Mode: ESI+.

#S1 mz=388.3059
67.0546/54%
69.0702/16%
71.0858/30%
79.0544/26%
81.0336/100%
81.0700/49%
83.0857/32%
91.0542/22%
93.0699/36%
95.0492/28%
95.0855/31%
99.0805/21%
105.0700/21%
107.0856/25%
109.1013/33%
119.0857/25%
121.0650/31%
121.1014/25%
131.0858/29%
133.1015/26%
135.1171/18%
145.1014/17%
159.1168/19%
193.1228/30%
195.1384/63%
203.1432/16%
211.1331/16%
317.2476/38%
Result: Ion formula C21H42NO5+; adduct and structure open. Retention time: 265 s.
Peak assignments: 67.0546 C5H7+; 69.0702 C5H9+; 71.0858 C5H11+; 79.0544 C6H7+; 81.0336 C5H5O+; 81.0700 C6H9+; 83.0857 C6H11+; 91.0542 C7H7+; 93.0699 C7H9+; 95.0492 C6H7O+; 95.0855 C7H11+; 99.0805 C6H11O+; 105.0700 C8H9+; 107.0856 C8H11+; 109.1013 C8H13+; 119.0857 C9H11+; 121.0650 C8H9O+; 121.1014 C9H13+; 131.0858 C10H11+; 133.1015 C10H13+; 135.1171 C10H15+; 145.1014 C11H13+; 159.1168 C12H15+; 193.1228 C12H17O2+; 195.1384 C12H19O2+; 203.1432 C14H19O+; 211.1331 C12H19O3+; 317.2476 C21H33O2+ (H9NO3 lost)

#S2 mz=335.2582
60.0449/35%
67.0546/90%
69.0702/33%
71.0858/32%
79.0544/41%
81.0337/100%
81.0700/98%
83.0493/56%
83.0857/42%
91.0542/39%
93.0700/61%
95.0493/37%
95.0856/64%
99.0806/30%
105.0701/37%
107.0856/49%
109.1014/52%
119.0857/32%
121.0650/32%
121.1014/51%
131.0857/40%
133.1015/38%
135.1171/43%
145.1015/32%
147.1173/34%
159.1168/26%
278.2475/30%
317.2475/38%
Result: Ion formula C21H35O3+; adduct and structure open. Retention time: 265 s.
Peak assignments: 67.0546 C5H7+; 69.0702 C5H9+; 71.0858 C5H11+; 79.0544 C6H7+; 81.0337 C5H5O+; 81.0700 C6H9+; 83.0493 C5H7O+; 83.0857 C6H11+; 91.0542 C7H7+; 93.0700 C7H9+; 95.0493 C6H7O+; 95.0856 C7H11+; 99.0806 C6H11O+; 105.0701 C8H9+; 107.0856 C8H11+; 109.1014 C8H13+; 119.0857 C9H11+; 121.0650 C8H9O+; 121.1014 C9H13+; 131.0857 C10H11+; 133.1015 C10H13+; 135.1171 C10H15+; 145.1015 C11H13+; 147.1173 C11H15+; 159.1168 C12H15+; 317.2475 C21H33O2+ (H2O lost)

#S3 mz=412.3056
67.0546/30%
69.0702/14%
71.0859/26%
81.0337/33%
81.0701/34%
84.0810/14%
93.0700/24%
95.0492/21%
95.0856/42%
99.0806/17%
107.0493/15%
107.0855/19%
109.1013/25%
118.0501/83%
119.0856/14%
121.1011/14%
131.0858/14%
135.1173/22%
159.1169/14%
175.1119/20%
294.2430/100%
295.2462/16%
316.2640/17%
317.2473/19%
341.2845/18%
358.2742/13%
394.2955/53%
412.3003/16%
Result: Ion C23H42NO5+, likely [M+H]+ of C23H41NO5; structure open. Retention time: 267 s.
Peak assignments: 67.0546 C5H7+; 69.0702 C5H9+; 71.0859 C5H11+; 81.0337 C5H5O+; 81.0701 C6H9+; 84.0810 C5H10N+; 93.0700 C7H9+; 95.0492 C6H7O+; 95.0856 C7H11+; 99.0806 C6H11O+; 107.0493 C7H7O+; 107.0855 C8H11+; 109.1013 C8H13+; 118.0501 C4H8NO3+; 119.0856 C9H11+; 121.1011 C9H13+; 131.0858 C10H11+; 135.1173 C10H15+; 159.1169 C12H15+; 175.1119 C12H15O+; 294.2430 C18H32NO2+; 316.2640 C21H34NO+ (C2H8O4 lost); 317.2473 C21H33O2+ (C2H9NO3 lost); 358.2742 C23H36NO2+ (3 H2O lost); 394.2955 C23H40NO4+ (H2O lost)

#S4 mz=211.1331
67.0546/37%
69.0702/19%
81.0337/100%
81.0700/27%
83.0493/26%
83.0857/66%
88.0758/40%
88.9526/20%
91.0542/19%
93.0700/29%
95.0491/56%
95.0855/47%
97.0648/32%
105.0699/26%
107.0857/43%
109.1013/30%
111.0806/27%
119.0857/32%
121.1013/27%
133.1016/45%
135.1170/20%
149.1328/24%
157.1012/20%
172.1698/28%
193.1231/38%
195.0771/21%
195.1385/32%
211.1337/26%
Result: Ion formula C12H19O3+; adduct and structure open. Retention time: 267 s.
Structure candidates for C12H18O3 [M+H]+, most likely first: 2-furan-octanoic acid, O=C(O)CCCCCCCc1ccco1 0.28; not listed 0.72
Peak assignments: 67.0546 C5H7+; 69.0702 C5H9+; 81.0337 C5H5O+; 81.0700 C6H9+; 83.0493 C5H7O+; 83.0857 C6H11+; 91.0542 C7H7+; 93.0700 C7H9+; 95.0491 C6H7O+; 95.0855 C7H11+; 97.0648 C6H9O+; 105.0699 C8H9+; 107.0857 C8H11+; 109.1013 C8H13+; 111.0806 C7H11O+; 119.0857 C9H11+ (C3H8O3 lost); 121.1013 C9H13+ (C3H6O3 lost); 133.1016 C10H13+ (C2H6O3 lost); 135.1170 C10H15+ (C2H4O3 lost); 149.1328 C11H17+ (CH2O3 lost); 157.1012 C12H13+ (3 H2O lost); 193.1231 C12H17O2+ (H2O lost); 211.1337 C12H19O3+ (precursor)

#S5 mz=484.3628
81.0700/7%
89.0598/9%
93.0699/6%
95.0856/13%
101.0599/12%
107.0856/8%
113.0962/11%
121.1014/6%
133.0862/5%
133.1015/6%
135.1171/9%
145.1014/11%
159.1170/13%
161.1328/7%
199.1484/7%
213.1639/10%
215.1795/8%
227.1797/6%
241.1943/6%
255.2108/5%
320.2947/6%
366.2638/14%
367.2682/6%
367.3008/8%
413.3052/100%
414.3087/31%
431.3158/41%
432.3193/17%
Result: Ion C27H50NO6+, likely [M+NH4]+ of C27H46O6; structure open. Retention time: 269 s.
Structure candidates for C27H46O6 [M+NH4]+, most likely first: CC(CCC(O)C(C)C(=O)O)C1CCC2C3C(O)CC4CC(O)CCC4(C)C3CC(O)C12C 0.13; CC(CCCC(C)(O)C(=O)O)C1CCC2C3C(O)CC4CC(O)CCC4(C)C3CC(O)C12C 0.11; CC(CCC(O)C(C)C(=O)O)C1C(O)CC2C3C(O)CC4CC(O)CCC4(C)C3CCC21C 0.03; not listed 0.73
Peak assignments: 81.0700 C6H9+; 93.0699 C7H9+; 95.0856 C7H11+; 101.0599 C5H9O2+; 107.0856 C8H11+; 113.0962 C7H13O+; 121.1014 C9H13+; 133.1015 C10H13+; 135.1171 C10H15+; 145.1014 C11H13+; 159.1170 C12H15+; 161.1328 C12H17+; 199.1484 C15H19+; 213.1639 C16H21+; 215.1795 C16H23+; 227.1797 C17H23+; 255.2108 C19H27+; 320.2947 C21H38NO+; 366.2638 C21H36NO4+; 367.3008 C26H39O+; 413.3052 C27H41O3+ (H9NO3 lost); 431.3158 C27H43O4+ (2 H2O + NH3 lost)

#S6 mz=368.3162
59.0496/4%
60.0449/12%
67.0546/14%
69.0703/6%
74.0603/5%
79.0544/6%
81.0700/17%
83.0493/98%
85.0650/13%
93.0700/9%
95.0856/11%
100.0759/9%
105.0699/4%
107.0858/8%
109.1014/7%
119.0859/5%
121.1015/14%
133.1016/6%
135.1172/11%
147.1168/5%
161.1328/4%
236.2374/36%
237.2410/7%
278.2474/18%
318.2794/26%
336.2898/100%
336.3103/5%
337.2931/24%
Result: Ion C22H42NO3+, likely [M+H]+ of C22H41NO3; structure open. Retention time: 271 s.
Peak assignments: 59.0496 C3H7O+; 60.0449 C2H6NO+; 67.0546 C5H7+; 69.0703 C5H9+; 74.0603 C3H8NO+; 79.0544 C6H7+; 81.0700 C6H9+; 83.0493 C5H7O+; 85.0650 C5H9O+; 93.0700 C7H9+; 95.0856 C7H11+; 100.0759 C5H10NO+; 105.0699 C8H9+; 107.0858 C8H11+; 109.1014 C8H13+; 119.0859 C9H11+; 121.1015 C9H13+; 133.1016 C10H13+; 135.1172 C10H15+; 147.1168 C11H15+; 161.1328 C12H17+; 236.2374 C16H30N+; 278.2474 C18H32NO+ (C4H10O2 lost); 318.2794 C21H36NO+ (CH6O2 lost); 336.2898 C21H38NO2+ (CH4O lost)

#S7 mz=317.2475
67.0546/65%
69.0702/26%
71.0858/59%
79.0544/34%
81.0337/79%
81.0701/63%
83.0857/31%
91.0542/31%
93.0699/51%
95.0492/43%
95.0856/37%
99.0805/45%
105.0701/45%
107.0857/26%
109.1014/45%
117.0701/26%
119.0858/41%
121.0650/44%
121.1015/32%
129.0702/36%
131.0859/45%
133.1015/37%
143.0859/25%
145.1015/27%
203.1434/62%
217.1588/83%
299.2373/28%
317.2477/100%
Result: Ion formula C21H33O2+; adduct and structure open. Retention time: 272 s.
Peak assignments: 67.0546 C5H7+; 69.0702 C5H9+; 71.0858 C5H11+; 79.0544 C6H7+; 81.0337 C5H5O+; 81.0701 C6H9+; 83.0857 C6H11+; 91.0542 C7H7+; 93.0699 C7H9+; 95.0492 C6H7O+; 95.0856 C7H11+; 99.0805 C6H11O+; 105.0701 C8H9+; 107.0857 C8H11+; 109.1014 C8H13+; 117.0701 C9H9+; 119.0858 C9H11+; 121.0650 C8H9O+; 121.1015 C9H13+; 129.0702 C10H9+; 131.0859 C10H11+; 133.1015 C10H13+; 143.0859 C11H11+; 145.1015 C11H13+; 203.1434 C14H19O+; 217.1588 C15H21O+; 299.2373 C21H31O+ (H2O lost); 317.2477 C21H33O2+ (precursor)

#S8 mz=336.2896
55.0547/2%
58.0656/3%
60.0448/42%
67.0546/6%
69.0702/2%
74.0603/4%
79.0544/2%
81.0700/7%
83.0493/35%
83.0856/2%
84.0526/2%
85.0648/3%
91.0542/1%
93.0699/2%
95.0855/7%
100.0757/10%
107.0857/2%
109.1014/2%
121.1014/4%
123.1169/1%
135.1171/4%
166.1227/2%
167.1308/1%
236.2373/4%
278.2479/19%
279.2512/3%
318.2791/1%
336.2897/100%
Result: Ion formula C21H38NO2+; adduct and structure open. Possibly an in-source product of S6. Retention time: 272 s.
Peak assignments: 58.0656 C3H8N+; 60.0448 C2H6NO+; 67.0546 C5H7+; 69.0702 C5H9+; 74.0603 C3H8NO+; 79.0544 C6H7+; 81.0700 C6H9+; 83.0493 C5H7O+; 83.0856 C6H11+; 85.0648 C5H9O+; 93.0699 C7H9+; 95.0855 C7H11+; 100.0757 C5H10NO+; 107.0857 C8H11+; 109.1014 C8H13+; 121.1014 C9H13+; 135.1171 C10H15+; 166.1227 C10H16NO+; 236.2373 C16H30N+; 278.2479 C18H32NO+ (C3H6O lost); 336.2897 C21H38NO2+ (precursor)

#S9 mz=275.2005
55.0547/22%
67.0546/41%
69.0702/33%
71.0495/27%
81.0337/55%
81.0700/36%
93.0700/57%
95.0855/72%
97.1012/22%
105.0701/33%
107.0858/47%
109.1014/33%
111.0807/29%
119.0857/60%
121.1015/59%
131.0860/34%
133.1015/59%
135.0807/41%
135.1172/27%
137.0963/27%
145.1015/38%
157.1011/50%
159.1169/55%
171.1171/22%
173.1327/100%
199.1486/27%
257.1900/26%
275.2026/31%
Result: Ion formula C18H27O2+; adduct and structure open. Retention time: 273 s.
Peak assignments: 55.0547 C4H7+; 67.0546 C5H7+; 69.0702 C5H9+; 71.0495 C4H7O+; 81.0337 C5H5O+; 81.0700 C6H9+; 93.0700 C7H9+; 95.0855 C7H11+; 97.1012 C7H13+; 105.0701 C8H9+; 107.0858 C8H11+; 109.1014 C8H13+; 111.0807 C7H11O+; 119.0857 C9H11+; 121.1015 C9H13+; 131.0860 C10H11+; 133.1015 C10H13+; 135.0807 C9H11O+; 135.1172 C10H15+; 137.0963 C9H13O+; 145.1015 C11H13+; 157.1011 C12H13+; 159.1169 C12H15+; 171.1171 C13H15+; 173.1327 C13H17+; 199.1486 C15H19+ (C3H8O2 lost); 257.1900 C18H25O+ (H2O lost); 275.2026 C18H27O2+ (precursor)

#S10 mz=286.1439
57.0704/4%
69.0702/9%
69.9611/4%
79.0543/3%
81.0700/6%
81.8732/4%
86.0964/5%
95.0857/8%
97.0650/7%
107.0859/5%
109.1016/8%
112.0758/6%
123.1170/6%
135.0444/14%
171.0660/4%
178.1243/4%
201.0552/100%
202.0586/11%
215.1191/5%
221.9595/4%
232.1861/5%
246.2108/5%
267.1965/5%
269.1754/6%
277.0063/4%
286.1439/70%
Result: Ion formula C17H20NO3+; adduct and structure open. Likely class: Benzodioxoles. Retention time: 278 s.
Peak assignments: 57.0704 C4H9+; 69.0702 C5H9+; 81.0700 C6H9+; 86.0964 C5H12N+; 95.0857 C7H11+; 97.0650 C6H9O+; 107.0859 C8H11+; 109.1016 C8H13+; 112.0758 C6H10NO+; 123.1170 C9H15+; 135.0444 C8H7O2+; 201.0552 C12H9O3+ (C5H11N lost); 286.1439 C17H20NO3+ (precursor)

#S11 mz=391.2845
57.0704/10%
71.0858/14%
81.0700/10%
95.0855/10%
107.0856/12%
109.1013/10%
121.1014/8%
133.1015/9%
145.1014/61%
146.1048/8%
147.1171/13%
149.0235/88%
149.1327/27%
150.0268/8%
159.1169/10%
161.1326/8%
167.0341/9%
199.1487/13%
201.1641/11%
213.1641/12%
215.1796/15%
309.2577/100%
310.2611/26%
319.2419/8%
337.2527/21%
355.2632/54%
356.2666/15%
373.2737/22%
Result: [M+H]+, C24H38O4, C1CC2(C)C(CCC3C2CC(=O)C2(C)C(C(C)CCC(=O)O)CCC32)CC1O, 12-Ketolithocholic acid [level 2]. Retention time: 279 s.
Peak assignments: 81.0700 C6H9+; 95.0855 C7H11+; 107.0856 C8H11+; 109.1013 C8H13+; 121.1014 C9H13+; 133.1015 C10H13+; 145.1014 C11H13+; 147.1171 C11H15+; 149.1327 C11H17+; 159.1169 C12H15+; 161.1326 C12H17+; 199.1487 C15H19+; 201.1641 C15H21+; 213.1641 C16H21+; 215.1796 C16H23+; 309.2577 C23H33+ (CH6O4 lost); 319.2419 C24H31+ (H8O4 lost); 337.2527 C24H33O+ (3 H2O lost); 355.2632 C24H35O2+ (2 H2O lost); 373.2737 C24H37O3+ (H2O lost)

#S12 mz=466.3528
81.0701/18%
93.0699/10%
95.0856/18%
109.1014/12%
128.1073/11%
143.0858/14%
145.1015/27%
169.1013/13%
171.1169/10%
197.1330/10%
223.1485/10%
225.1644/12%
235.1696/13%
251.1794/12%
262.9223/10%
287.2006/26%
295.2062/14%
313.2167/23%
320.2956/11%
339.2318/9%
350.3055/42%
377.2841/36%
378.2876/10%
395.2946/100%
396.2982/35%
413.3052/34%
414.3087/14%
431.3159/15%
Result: Ion formula C27H48NO5+; adduct and structure open. Likely class: Steroids and steroid derivatives. Retention time: 283 s.
Peak assignments: 81.0701 C6H9+; 93.0699 C7H9+; 95.0856 C7H11+; 109.1014 C8H13+; 143.0858 C11H11+; 145.1015 C11H13+; 169.1013 C13H13+; 171.1169 C13H15+; 197.1330 C15H17+; 223.1485 C17H19+; 225.1644 C17H21+; 235.1696 C15H23O2+; 251.1794 C19H23+; 320.2956 C21H38NO+; 350.3055 C22H40NO2+; 377.2841 C27H37O+ (H11NO4 lost); 395.2946 C27H39O2+ (H9NO3 lost); 413.3052 C27H41O3+ (2 H2O + NH3 lost); 431.3159 C27H43O4+ (H2O + NH3 lost)

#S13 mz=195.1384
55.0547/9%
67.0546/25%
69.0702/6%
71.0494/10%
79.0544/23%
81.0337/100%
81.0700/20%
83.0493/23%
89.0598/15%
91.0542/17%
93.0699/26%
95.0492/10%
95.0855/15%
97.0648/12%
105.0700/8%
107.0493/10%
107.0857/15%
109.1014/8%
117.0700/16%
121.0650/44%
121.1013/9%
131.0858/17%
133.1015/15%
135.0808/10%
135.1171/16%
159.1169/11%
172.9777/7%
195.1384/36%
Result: Ion formula C12H19O2+; adduct and structure open. Retention time: 285 s.
Peak assignments: 55.0547 C4H7+; 67.0546 C5H7+; 69.0702 C5H9+; 71.0494 C4H7O+; 79.0544 C6H7+; 81.0337 C5H5O+; 81.0700 C6H9+; 83.0493 C5H7O+; 91.0542 C7H7+; 93.0699 C7H9+; 95.0492 C6H7O+; 95.0855 C7H11+; 97.0648 C6H9O+ (C6H10O lost); 105.0700 C8H9+ (C4H10O2 lost); 107.0493 C7H7O+ (C5H12O lost); 107.0857 C8H11+ (C4H8O2 lost); 109.1014 C8H13+ (C4H6O2 lost); 117.0700 C9H9+ (C3H10O2 lost); 121.0650 C8H9O+ (C4H10O lost); 121.1013 C9H13+ (C3H6O2 lost); 131.0858 C10H11+ (C2H8O2 lost); 133.1015 C10H13+ (C2H6O2 lost); 135.0808 C9H11O+ (C3H8O lost); 135.1171 C10H15+ (C2H4O2 lost); 159.1169 C12H15+ (2 H2O lost); 195.1384 C12H19O2+ (precursor)

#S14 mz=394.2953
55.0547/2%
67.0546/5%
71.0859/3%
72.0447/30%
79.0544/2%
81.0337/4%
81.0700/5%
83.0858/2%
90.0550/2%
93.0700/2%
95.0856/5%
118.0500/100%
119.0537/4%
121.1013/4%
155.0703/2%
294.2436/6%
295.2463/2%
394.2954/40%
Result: Tentative composition C23H40NO4+. Retention time: 286 s.
Peak assignments: 67.0546 C5H7+; 72.0447 C3H6NO+; 81.0700 C6H9+; 95.0856 C7H11+; 118.0500 C4H8NO3+; 294.2436 C18H32NO2+; 394.2954 C23H40NO4+ (precursor)

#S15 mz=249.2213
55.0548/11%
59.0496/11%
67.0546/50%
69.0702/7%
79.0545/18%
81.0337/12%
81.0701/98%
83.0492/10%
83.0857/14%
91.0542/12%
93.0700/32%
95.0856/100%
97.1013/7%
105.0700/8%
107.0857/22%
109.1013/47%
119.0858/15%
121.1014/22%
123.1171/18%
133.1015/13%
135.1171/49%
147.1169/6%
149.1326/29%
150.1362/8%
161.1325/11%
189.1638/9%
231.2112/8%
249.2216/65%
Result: Ion formula C17H29O+; adduct and structure open. Retention time: 287 s.
Peak assignments: 55.0548 C4H7+; 59.0496 C3H7O+; 67.0546 C5H7+; 69.0702 C5H9+; 79.0545 C6H7+; 81.0337 C5H5O+; 81.0701 C6H9+; 83.0492 C5H7O+; 83.0857 C6H11+; 91.0542 C7H7+; 93.0700 C7H9+; 95.0856 C7H11+; 97.1013 C7H13+; 105.0700 C8H9+; 107.0857 C8H11+; 109.1013 C8H13+; 119.0858 C9H11+; 121.1014 C9H13+; 123.1171 C9H15+; 133.1015 C10H13+; 135.1171 C10H15+; 147.1169 C11H15+; 149.1326 C11H17+; 161.1325 C12H17+ (C5H12O lost); 189.1638 C14H21+ (C3H8O lost); 231.2112 C17H27+ (H2O lost); 249.2216 C17H29O+ (precursor)

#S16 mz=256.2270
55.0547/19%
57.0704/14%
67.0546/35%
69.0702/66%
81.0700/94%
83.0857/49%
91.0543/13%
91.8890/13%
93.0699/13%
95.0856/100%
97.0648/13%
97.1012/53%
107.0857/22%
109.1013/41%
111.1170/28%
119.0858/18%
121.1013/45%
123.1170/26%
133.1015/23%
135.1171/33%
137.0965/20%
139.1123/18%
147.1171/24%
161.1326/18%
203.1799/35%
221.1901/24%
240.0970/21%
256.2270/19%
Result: Ion formula C15H30NO2+; adduct and structure open. Retention time: 288 s.
Peak assignments: 55.0547 C4H7+; 57.0704 C4H9+; 67.0546 C5H7+; 69.0702 C5H9+; 81.0700 C6H9+; 83.0857 C6H11+; 91.0543 C7H7+; 93.0699 C7H9+; 95.0856 C7H11+; 97.0648 C6H9O+; 97.1012 C7H13+; 107.0857 C8H11+; 109.1013 C8H13+; 111.1170 C8H15+; 119.0858 C9H11+; 121.1013 C9H13+; 123.1170 C9H15+; 133.1015 C10H13+; 135.1171 C10H15+; 137.0965 C9H13O+; 139.1123 C9H15O+; 161.1326 C12H17+ (C3H13NO2 lost); 203.1799 C15H23+ (2 H2O + NH3 lost); 221.1901 C15H25O+ (H2O + NH3 lost); 256.2270 C15H30NO2+ (precursor)

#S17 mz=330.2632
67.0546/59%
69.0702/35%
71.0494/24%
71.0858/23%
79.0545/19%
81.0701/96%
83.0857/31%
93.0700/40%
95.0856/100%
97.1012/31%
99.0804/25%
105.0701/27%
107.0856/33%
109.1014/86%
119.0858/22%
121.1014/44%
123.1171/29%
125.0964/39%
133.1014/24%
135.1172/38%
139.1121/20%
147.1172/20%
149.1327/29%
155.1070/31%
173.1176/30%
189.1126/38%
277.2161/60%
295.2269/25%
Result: Ion C18H36NO4+, likely [M+NH4]+ of C18H32O4; structure open. Retention time: 289 s.
Peak assignments: 67.0546 C5H7+; 69.0702 C5H9+; 71.0494 C4H7O+; 71.0858 C5H11+; 79.0545 C6H7+; 81.0701 C6H9+; 83.0857 C6H11+; 93.0700 C7H9+; 95.0856 C7H11+; 97.1012 C7H13+; 99.0804 C6H11O+; 105.0701 C8H9+; 107.0856 C8H11+; 109.1014 C8H13+; 119.0858 C9H11+; 121.1014 C9H13+; 123.1171 C9H15+; 125.0964 C8H13O+; 133.1014 C10H13+; 135.1172 C10H15+; 139.1121 C9H15O+; 147.1172 C11H15+; 149.1327 C11H17+; 155.1070 C9H15O2+; 173.1176 C9H17O3+; 189.1126 C9H17O4+; 277.2161 C18H29O2+ (2 H2O + NH3 lost); 295.2269 C18H31O3+ (H2O + NH3 lost)

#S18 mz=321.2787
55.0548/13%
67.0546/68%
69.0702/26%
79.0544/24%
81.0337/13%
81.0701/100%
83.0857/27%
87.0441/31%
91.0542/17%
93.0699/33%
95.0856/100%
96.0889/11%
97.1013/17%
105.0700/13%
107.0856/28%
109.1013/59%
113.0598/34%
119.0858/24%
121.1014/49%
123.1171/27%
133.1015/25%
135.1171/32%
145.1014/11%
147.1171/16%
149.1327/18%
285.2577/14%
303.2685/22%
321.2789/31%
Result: Ion formula C21H37O2+; adduct and structure open. Retention time: 290 s.
Peak assignments: 55.0548 C4H7+; 67.0546 C5H7+; 69.0702 C5H9+; 79.0544 C6H7+; 81.0337 C5H5O+; 81.0701 C6H9+; 83.0857 C6H11+; 87.0441 C4H7O2+; 91.0542 C7H7+; 93.0699 C7H9+; 95.0856 C7H11+; 97.1013 C7H13+; 105.0700 C8H9+; 107.0856 C8H11+; 109.1013 C8H13+; 113.0598 C6H9O2+; 119.0858 C9H11+; 121.1014 C9H13+; 123.1171 C9H15+; 133.1015 C10H13+; 135.1171 C10H15+; 145.1014 C11H13+; 147.1171 C11H15+; 149.1327 C11H17+; 285.2577 C21H33+ (2 H2O lost); 303.2685 C21H35O+ (H2O lost); 321.2789 C21H37O2+ (precursor)

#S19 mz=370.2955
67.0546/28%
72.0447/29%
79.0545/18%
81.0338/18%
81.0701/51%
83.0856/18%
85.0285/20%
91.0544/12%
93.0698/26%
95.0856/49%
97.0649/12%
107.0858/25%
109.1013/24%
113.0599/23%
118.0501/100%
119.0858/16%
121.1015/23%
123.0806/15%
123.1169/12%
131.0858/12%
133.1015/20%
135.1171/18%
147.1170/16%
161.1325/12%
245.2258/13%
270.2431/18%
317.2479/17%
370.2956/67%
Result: Ion formula C21H40NO4+; adduct and structure open. Retention time: 292 s.
Peak assignments: 67.0546 C5H7+; 72.0447 C3H6NO+; 79.0545 C6H7+; 81.0338 C5H5O+; 81.0701 C6H9+; 83.0856 C6H11+; 85.0285 C4H5O2+; 91.0544 C7H7+; 93.0698 C7H9+; 95.0856 C7H11+; 97.0649 C6H9O+; 107.0858 C8H11+; 109.1013 C8H13+; 113.0599 C6H9O2+; 118.0501 C4H8NO3+; 119.0858 C9H11+; 121.1015 C9H13+; 123.0806 C8H11O+; 123.1169 C9H15+; 131.0858 C10H11+; 133.1015 C10H13+; 135.1171 C10H15+; 147.1170 C11H15+; 161.1325 C12H17+; 270.2431 C16H32NO2+; 317.2479 C21H33O2+ (2 H2O + NH3 lost); 370.2956 C21H40NO4+ (precursor)

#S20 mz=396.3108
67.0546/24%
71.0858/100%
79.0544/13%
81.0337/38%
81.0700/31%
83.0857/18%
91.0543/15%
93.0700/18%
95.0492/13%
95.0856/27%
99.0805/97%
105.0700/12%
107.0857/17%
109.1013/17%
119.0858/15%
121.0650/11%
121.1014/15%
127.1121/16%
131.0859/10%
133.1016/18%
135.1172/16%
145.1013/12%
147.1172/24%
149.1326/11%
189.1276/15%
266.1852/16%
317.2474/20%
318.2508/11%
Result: Ion formula C23H42NO4+; adduct and structure open. Retention time: 294 s.
Peak assignments: 67.0546 C5H7+; 71.0858 C5H11+; 79.0544 C6H7+; 81.0337 C5H5O+; 81.0700 C6H9+; 83.0857 C6H11+; 91.0543 C7H7+; 93.0700 C7H9+; 95.0492 C6H7O+; 95.0856 C7H11+; 99.0805 C6H11O+; 105.0700 C8H9+; 107.0857 C8H11+; 109.1013 C8H13+; 119.0858 C9H11+; 121.0650 C8H9O+; 121.1014 C9H13+; 127.1121 C8H15O+; 131.0859 C10H11+; 133.1016 C10H13+; 135.1172 C10H15+; 145.1013 C11H13+; 147.1172 C11H15+; 149.1326 C11H17+; 189.1276 C13H17O+; 317.2474 C21H33O2+ (C2H9NO2 lost)

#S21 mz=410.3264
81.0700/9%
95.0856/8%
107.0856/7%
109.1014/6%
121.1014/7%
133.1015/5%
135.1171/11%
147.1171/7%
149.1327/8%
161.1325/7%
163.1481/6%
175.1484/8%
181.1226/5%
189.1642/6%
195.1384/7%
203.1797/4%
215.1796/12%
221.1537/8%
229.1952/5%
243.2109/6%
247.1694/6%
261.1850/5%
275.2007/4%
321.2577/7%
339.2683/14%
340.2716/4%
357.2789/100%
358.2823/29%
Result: [M+NH4]+, C24H40O4, CC(CCC(=O)O)C1CCC2C3CCC4CC(O)CCC4(C)C3CC(O)C12C, Deoxycholic acid [level 2] Ambiguous: ChenoDeoxyCholic acid (CC(CCC(=O)O)C1CCC2C3C(O)CC4CC(O)CCC4(C)C3CCC12C) fits too. Retention time: 295 s.
Peak assignments: 81.0700 C6H9+; 95.0856 C7H11+; 107.0856 C8H11+; 109.1014 C8H13+; 121.1014 C9H13+; 133.1015 C10H13+; 135.1171 C10H15+; 147.1171 C11H15+; 149.1327 C11H17+; 161.1325 C12H17+; 163.1481 C12H19+; 175.1484 C13H19+; 181.1226 C11H17O2+; 189.1642 C14H21+; 195.1384 C12H19O2+; 215.1796 C16H23+; 221.1537 C14H21O2+; 321.2577 C24H33+ (H11NO4 lost); 339.2683 C24H35O+ (H9NO3 lost); 357.2789 C24H37O2+ (2 H2O + NH3 lost)

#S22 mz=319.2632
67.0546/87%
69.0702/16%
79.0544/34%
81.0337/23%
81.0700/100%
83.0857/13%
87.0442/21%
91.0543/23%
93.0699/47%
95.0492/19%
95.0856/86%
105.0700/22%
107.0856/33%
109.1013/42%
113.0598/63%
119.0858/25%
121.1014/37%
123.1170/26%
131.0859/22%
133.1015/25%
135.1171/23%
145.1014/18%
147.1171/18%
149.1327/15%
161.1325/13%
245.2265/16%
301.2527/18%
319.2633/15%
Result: Ion formula C21H35O2+; adduct and structure open. Retention time: 296 s.
Peak assignments: 67.0546 C5H7+; 69.0702 C5H9+; 79.0544 C6H7+; 81.0337 C5H5O+; 81.0700 C6H9+; 83.0857 C6H11+; 87.0442 C4H7O2+; 91.0543 C7H7+; 93.0699 C7H9+; 95.0492 C6H7O+; 95.0856 C7H11+; 105.0700 C8H9+; 107.0856 C8H11+; 109.1013 C8H13+; 113.0598 C6H9O2+; 119.0858 C9H11+; 121.1014 C9H13+; 123.1170 C9H15+; 131.0859 C10H11+; 133.1015 C10H13+; 135.1171 C10H15+; 145.1014 C11H13+; 147.1171 C11H15+; 149.1327 C11H17+; 161.1325 C12H17+; 245.2265 C18H29+ (C3H6O2 lost); 301.2527 C21H33O+ (H2O lost); 319.2633 C21H35O2+ (precursor)

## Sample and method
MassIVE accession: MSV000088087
